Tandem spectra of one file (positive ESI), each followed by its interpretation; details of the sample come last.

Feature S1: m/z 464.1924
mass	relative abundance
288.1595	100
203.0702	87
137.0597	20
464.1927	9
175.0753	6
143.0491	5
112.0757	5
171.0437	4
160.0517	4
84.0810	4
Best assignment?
The ion is C23H30NO9+. Estimated probability 1.00. Retention time: 2.1 min.

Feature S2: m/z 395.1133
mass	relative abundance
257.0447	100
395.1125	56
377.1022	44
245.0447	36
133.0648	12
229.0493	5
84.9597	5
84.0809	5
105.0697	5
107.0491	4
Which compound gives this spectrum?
The ion is C22H19O7+. Estimated probability 0.99. Retention time: 2.1 min.

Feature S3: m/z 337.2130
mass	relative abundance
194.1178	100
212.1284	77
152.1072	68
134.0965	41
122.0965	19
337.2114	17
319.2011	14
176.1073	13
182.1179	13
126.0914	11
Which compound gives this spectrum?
Formula only (level 4): C18H28N2O4, [M+H]+. Retention time: 2.1 min.

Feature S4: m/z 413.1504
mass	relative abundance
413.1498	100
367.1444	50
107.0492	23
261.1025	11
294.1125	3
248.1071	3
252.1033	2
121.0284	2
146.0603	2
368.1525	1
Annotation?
Fragment formulas: 367.1444 C24H19N2O2+, 294.1125 C18H16NO3+, 261.1025 C17H13N2O+, 107.0492 C7H7O+. Likely formula C25H20N2O4 ([M+H]+, ion C25H21N2O4+). Estimated probability 0.80. Retention time: 2.1 min.

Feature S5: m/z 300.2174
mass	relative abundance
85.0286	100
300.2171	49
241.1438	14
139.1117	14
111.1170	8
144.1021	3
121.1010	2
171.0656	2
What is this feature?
acylcarnitine; CAR 9:1; C16H29NO4; [M+H]+. Retention time: 2.2 min.

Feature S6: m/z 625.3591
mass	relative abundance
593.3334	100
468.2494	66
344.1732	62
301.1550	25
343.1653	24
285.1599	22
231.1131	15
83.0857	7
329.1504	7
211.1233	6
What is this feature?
Likely formula C34H48N4O7 ([M+H]+, ion C34H49N4O7+). Likely class: Tetrapyrroles and derivatives. Estimated probability 0.95. Retention time: 2.2 min.

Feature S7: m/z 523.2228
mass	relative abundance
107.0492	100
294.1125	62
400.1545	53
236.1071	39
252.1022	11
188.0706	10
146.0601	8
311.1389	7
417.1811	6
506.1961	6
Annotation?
Likely formula C32H30N2O5 ([M+H]+, ion C32H31N2O5+). Estimated probability 0.93. Retention time: 2.3 min.

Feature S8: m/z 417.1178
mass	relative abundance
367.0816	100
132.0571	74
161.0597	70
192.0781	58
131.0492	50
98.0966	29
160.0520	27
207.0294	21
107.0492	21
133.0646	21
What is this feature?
Likely formula C21H20O9 ([M+H]+, ion C21H21O9+). Estimated probability 0.98. Retention time: 2.3 min.
Candidates for C21H20O9 [M+H]+, with the chance of each: Cleomiscosin C, COc1cc(C2Oc3c(OC)cc4ccc(=O)oc4c3OC2CO)cc(OC)c1O (0.43) | Clemiscosin D, COc1cc(C2Oc3c(c(OC)cc4ccc(=O)oc34)OC2CO)cc(OC)c1O (0.20) | COc1cc2ccc(=O)oc2c2c1OC(CO)C(c1ccc(O)c(OC)c1OC)O2 (0.03) | not listed (0.34)

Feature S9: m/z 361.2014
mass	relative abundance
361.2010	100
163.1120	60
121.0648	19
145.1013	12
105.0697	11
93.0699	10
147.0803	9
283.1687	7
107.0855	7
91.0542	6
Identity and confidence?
Fragments: 163.1120 C11H15O+, 121.0648 C8H9O+. Putatively Cortisone (C21H28O5, [M+H]+): CC12CCC(=O)C=C1CCC1C2C(=O)CC2(C)C1CCC2(O)C(=O)CO. Retention time: 2.3 min.

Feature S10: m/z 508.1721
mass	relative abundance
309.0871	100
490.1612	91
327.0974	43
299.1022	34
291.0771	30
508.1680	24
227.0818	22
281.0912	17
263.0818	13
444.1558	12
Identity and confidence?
Assigned ions: 490.1612 C26H24N3O7+, 327.0974 C17H15N2O5+, 309.0871 C17H13N2O4+, 299.1022 C16H15N2O4+. Likely formula C26H25N3O8 ([M+H]+, ion C26H26N3O8+). Estimated probability 0.94. Retention time: 2.3 min.

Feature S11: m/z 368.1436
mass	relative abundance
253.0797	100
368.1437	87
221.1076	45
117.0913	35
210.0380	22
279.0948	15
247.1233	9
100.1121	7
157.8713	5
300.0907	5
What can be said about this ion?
Likely formula C20H21N3O2S ([M+H]+, ion C20H22N3O2S+). Likely class: Benzothiazepines. Estimated probability 0.96. Retention time: 2.3 min.
Candidates for C20H21N3O2S [M+H]+, with the chance of each: O=C(O)CCN1CCN(C2=Nc3ccccc3Sc3ccccc32)CC1 (0.36) | COC(=O)CN1CCN(C2=Nc3ccccc3Sc3ccccc32)CC1 (in silico) (0.14) | not listed (0.50)

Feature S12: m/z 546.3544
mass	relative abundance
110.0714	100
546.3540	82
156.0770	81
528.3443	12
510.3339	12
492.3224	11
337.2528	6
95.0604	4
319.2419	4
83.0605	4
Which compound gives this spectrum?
Likely formula C30H47N3O6 ([M+H]+, ion C30H48N3O6+). Estimated probability 0.98. Retention time: 2.3 min.
Candidates for C30H47N3O6 [M+H]+, with the chance of each: His-CA, CC(CCC(=O)NC(Cc1cnc[nH]1)C(=O)O)C1CCC2C3C(O)CC4CC(O)CCC4(C)C3CC(O)C12C (0.14) | His-bMCA, CC(CCC(=O)NC(Cc1cnc[nH]1)C(=O)O)C1CCC2C3C(O)C(O)C4CC(O)CCC4(C)C3CCC12C (in silico) (0.08) | not listed (0.78)

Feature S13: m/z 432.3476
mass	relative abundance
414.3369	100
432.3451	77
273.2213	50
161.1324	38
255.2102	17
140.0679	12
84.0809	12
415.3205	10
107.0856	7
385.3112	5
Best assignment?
Unassigned. Retention time: 2.4 min.

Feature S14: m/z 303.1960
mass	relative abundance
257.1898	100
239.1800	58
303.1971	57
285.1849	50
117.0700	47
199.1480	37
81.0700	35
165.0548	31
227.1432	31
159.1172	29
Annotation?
The ion is C19H27O3+. Estimated probability 1.00. Retention time: 2.4 min.

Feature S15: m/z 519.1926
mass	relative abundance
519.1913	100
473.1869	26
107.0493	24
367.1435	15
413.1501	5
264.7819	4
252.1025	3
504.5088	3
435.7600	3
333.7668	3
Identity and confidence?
C32H27N2O5+ fits the precursor and fragments; [M+H]+ of C32H26N2O5. Structure not assigned. Retention time: 2.4 min.

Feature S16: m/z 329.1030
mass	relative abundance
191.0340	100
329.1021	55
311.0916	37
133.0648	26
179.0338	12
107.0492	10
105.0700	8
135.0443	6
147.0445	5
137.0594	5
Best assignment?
The ion is C18H17O6+. Estimated probability 1.00. Retention time: 2.5 min.

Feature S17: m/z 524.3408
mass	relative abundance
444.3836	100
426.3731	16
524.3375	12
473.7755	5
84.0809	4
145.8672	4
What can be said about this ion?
The ion is C29H50NO5S+. Estimated probability 0.90. Retention time: 2.5 min.

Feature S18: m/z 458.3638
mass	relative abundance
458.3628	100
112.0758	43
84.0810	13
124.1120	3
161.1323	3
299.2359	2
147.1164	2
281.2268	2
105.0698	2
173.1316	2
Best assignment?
Fragments: 112.0758 C6H10NO+, 84.0810 C5H10N+. The ion is C29H48NO3+. Estimated probability 0.99. Retention time: 2.5 min.
Candidates for C29H47NO3 [M+H]+, with the chance of each: CC1=C(CC2CCCC3CC(=O)CCC32C)C(C)CCC2(C1)OC1CC(C)CN(O)C1C2C (0.17) | CCOC12CC(C)CNC1C(C)C1C(CC3C4CCC5CC(=O)CCC5(C)C4CCC31C)O2 (in silico) (0.07) | CC(=O)N1CC(C)CCC12OC1CC3C4CCC5CC(O)CCC5(C)C4CCC3(C)C1C2C (0.03) | not listed (0.73)

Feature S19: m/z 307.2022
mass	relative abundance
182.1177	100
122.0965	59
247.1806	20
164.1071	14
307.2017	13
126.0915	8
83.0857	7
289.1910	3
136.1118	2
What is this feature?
Ion formula probably C17H27N2O3+. Estimated probability 0.51. Retention time: 2.5 min.

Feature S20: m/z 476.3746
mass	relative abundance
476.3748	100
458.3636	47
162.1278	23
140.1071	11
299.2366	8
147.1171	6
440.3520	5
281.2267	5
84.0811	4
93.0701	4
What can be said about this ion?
The ion is C29H50NO4+. Estimated probability 0.98. Retention time: 2.6 min.

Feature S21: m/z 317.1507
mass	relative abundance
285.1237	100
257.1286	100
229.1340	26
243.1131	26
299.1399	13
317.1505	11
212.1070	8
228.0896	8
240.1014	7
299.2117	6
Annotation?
Likely formula C17H20N2O4 ([M+H]+, ion C17H21N2O4+). Estimated probability 0.82. Retention time: 2.6 min.

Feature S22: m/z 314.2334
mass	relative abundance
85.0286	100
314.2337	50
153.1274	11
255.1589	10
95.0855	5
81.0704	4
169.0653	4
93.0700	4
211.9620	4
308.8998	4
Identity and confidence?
The ion is C17H32NO4+. Estimated probability 1.00. Retention time: 2.6 min.

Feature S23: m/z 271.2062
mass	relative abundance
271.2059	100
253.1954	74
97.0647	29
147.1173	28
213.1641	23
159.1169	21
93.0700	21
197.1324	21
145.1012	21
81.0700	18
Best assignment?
Fragments: 253.1954 C19H25+, 147.1173 C11H15+, 97.0647 C6H9O+. The ion is C19H27O+. Estimated probability 1.00. Retention time: 2.6 min.

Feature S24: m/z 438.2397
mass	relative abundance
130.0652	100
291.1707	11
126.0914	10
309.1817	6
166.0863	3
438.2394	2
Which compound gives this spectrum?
Likely formula C25H31N3O4 ([M+H]+, ion C25H32N3O4+). Estimated probability 0.75. Retention time: 2.6 min.

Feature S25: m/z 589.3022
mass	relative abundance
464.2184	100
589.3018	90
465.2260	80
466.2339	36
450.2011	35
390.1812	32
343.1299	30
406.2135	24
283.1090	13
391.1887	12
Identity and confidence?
Main product ions: 466.2339 C26H32N3O5+, 464.2184 C26H30N3O5+. Likely formula C33H40N4O6 ([M+H]+, ion C33H41N4O6+). Estimated probability 0.93. Retention time: 2.7 min.
Candidates for C33H40N4O6 [M+H]+, with the chance of each: CCC1=C(C)C(=CC2=NC(=Cc3[nH]c(CC4NC(=O)C(C)=C4CC)c(C)c3CCC(=O)O)C(CCC(=O)O)=C2C)NC1=O (in silico) (0.14) | not listed (0.86)

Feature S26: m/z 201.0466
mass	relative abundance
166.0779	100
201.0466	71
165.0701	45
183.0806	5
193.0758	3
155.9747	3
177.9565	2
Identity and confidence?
The ion is C13H10Cl+. Likely class: Benzene and substituted derivatives. Estimated probability 1.00. Retention time: 2.7 min.

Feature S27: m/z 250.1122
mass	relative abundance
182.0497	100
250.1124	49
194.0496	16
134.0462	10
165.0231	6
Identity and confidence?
Likely formula C11H15N5S ([M+H]+, ion C11H16N5S+). Estimated probability 0.97. Retention time: 2.7 min.
Candidates for C11H15N5S [M+H]+, with the chance of each: N-(3-methylbut-2-enyl)-2-methylsulfanyl-7H-purin-6-amine, CSc1nc(NCC=C(C)C)c2[nH]cnc2n1 (0.19) | not listed (0.81)

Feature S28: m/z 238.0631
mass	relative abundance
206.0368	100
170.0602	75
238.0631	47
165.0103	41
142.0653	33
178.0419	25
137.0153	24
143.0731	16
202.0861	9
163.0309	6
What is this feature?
Likely formula C12H12ClNO2 ([M+H]+, ion C12H13ClNO2+). Estimated probability 0.97. Retention time: 2.7 min.

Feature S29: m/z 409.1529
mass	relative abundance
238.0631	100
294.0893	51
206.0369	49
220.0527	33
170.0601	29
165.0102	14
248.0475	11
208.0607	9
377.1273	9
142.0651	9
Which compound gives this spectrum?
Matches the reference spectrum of amlodipine. Formula C20H25ClN2O5, ion [M+H]+, structure CCOC(=O)C1=C(COCCN)NC(C)=C(C(=O)OC)C1c1ccccc1Cl. Retention time: 2.7 min.

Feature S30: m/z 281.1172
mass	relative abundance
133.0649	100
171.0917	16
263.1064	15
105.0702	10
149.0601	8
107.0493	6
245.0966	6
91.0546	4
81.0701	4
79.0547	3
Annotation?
The ion is C18H17O3+. Likely class: Furanoid lignans. Estimated probability 0.98. Retention time: 2.7 min.

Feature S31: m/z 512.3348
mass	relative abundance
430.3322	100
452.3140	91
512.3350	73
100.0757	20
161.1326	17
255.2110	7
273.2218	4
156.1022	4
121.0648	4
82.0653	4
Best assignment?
Fragment formulas: 452.3140 C27H43NNaO3+, 430.3322 C27H44NO3+, 161.1326 C12H17+, 100.0757 C5H10NO+. Likely formula C29H47NO5 ([M+Na]+, ion C29H47NNaO5+). Likely class: Steroids and steroid derivatives. Estimated probability 0.95. Retention time: 2.8 min.
Candidates for C29H47NO5 [M+Na]+, with the chance of each: CC(=O)OC1CC(CO)CNC12OC1CC3C4CCC5CC(O)CCC5(C)C4CCC3(C)C1C2C (in silico) (0.15) | CC(=O)OC1CCC2(C)C(CCC3C2CCC2(C)C3CC3OC4(NCC(CO)CC4O)C(C)C32)C1 (in silico) (0.06) | not listed (0.79)

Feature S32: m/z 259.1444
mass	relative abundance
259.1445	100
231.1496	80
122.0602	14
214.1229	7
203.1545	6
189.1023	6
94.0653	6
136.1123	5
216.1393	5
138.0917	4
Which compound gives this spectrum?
The ion is C15H19N2O2+. Estimated probability 1.00. Retention time: 2.8 min.

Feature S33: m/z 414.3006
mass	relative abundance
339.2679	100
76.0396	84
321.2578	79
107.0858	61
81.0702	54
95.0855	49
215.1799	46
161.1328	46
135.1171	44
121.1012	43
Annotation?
Losses: C2H5NO2 (glycine) to 339.2679. C26H43NO5, seen as [M+H-2H2O]+. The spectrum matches Glycoursodeoxycholic acid, CC(CCC(=O)NCC(=O)O)C1CCC2C3C(O)CC4CC(O)CCC4(C)C3CCC12C (MSI level 2). Ambiguous: glycodeoxycholic acid (CC(CCC(=O)NCC(=O)O)C1CCC2C3CCC4CC(O)CCC4(C)C3CC(O)C12C) fits too. Retention time: 2.8 min.

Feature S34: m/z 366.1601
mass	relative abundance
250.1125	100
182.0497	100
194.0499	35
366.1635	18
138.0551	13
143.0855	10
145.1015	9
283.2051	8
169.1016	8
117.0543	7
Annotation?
Likely formula C16H23N5O3S ([M+H]+, ion C16H24N5O3S+). Estimated probability 0.91. Retention time: 2.9 min.
Candidates for C16H23N5O3S [M+H]+, with the chance of each: CSc1nc(NCC=C(C)C)c2ncn(C3CC(O)C(CO)O3)c2n1 (in silico) (0.19) | not listed (0.81)

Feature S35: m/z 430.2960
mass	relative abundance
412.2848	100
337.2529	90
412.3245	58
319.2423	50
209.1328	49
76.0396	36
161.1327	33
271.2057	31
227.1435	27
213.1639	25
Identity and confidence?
The ion is C26H40NO4+. Estimated probability 1.00. Retention time: 2.9 min.

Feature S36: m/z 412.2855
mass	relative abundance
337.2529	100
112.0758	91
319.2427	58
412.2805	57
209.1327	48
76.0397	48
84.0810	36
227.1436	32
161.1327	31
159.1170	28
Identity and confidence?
Fragment formulas: 337.2529 C24H33O+, 112.0758 C6H10NO+. The ion is C26H38NO3+. Estimated probability 0.99. Retention time: 2.9 min.

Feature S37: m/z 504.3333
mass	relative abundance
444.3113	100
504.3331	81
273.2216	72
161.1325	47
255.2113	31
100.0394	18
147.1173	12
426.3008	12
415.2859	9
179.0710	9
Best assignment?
Fragment formulas: 444.3113 C27H42NO4+, 273.2216 C19H29O+. Likely formula C29H45NO6 ([M+H]+, ion C29H46NO6+). Estimated probability 0.94. Retention time: 2.9 min.
Candidates for C29H45NO6 [M+H]+, with the chance of each: CC(=O)OC1CC(C(=O)O)CNC12OC1CC3C4CCC5CC(O)CCC5(C)C4CCC3(C)C1C2C (in silico) (0.11) | not listed (0.89)

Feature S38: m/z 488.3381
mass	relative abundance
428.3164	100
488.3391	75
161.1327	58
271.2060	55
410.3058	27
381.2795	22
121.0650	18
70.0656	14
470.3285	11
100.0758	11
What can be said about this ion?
The ion is C29H46NO5+. Estimated probability 1.00. Retention time: 2.9 min.

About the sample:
The study covers: Homo sapiens, Solanum lycopersicum
MS platform: Q Exactive
Extract: 70/30 methanol/water, SPE
Material: mixture of extracts
Group: mixture percent fecal 1_fecal 2_tomato_serum: 0_50_0_50
Method: C18-RTshift chromatography, positive mode, Q Exactive
Data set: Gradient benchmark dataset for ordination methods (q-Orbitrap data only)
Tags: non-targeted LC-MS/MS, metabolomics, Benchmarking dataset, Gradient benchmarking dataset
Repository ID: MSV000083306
